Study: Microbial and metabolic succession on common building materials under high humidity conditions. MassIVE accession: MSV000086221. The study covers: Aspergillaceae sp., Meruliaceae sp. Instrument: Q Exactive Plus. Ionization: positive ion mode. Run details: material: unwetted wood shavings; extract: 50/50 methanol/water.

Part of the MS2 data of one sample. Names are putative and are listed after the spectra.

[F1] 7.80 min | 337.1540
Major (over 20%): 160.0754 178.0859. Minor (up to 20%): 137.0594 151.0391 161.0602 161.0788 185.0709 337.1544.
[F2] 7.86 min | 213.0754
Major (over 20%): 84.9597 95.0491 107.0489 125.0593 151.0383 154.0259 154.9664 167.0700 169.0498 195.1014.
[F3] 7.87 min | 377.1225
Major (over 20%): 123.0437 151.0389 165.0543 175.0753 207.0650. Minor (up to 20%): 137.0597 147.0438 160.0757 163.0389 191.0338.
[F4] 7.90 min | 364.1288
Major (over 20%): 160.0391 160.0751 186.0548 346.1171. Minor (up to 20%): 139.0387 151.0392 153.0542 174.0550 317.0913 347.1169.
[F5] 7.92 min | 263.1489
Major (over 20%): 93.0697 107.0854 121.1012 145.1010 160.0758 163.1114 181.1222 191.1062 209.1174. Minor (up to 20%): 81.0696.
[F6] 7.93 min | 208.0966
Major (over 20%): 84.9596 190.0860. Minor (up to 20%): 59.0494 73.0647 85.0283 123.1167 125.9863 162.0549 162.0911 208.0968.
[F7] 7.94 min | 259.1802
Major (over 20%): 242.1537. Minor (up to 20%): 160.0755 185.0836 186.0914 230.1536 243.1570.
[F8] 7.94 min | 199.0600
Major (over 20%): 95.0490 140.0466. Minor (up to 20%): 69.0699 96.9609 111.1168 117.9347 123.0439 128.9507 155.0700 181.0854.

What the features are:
F1 (337.1540): The ion is C20H21N2O3+.
F2 (213.0754): C10H13O5+; most likely C10H12O5 as [M+H]+. No structure assigned.
F3 (377.1225): C19H21O8+; most likely C19H20O8 as [M+H]+. No structure assigned. Likely class: Flavonoids.
F4 (364.1288): C20H18N3O4+; most likely C20H17N3O4 as [M+H]+. No structure assigned.
Possible structures for C20H17N3O4 [M+H]+ (probability): CCCCn1c(=O)c2c(N)c3c(=O)c4ccccc4c(=O)c3c(N)c2c1=O: 13%; other: 87%
F5 (263.1489): C12H23O6+; most likely C12H22O6 as [M+H]+. No structure assigned.
F6 (208.0966): The ion is C11H14NO3+.
F7 (259.1802): C16H23N2O+; most likely C16H22N2O as [M+H]+. No structure assigned.
F8 (199.0600): C9H11O5+; most likely C9H10O5 as [M+H]+. No structure assigned.
Possible structures for C9H10O5 [M+H]+ (probability): Syringic acid, COc1cc(C(=O)O)cc(OC)c1O: 16%; 3-Hydroxy-4,5-dimethoxybenzoic acid, COc1cc(C(=O)O)cc(O)c1OC: 14%; other: 70%
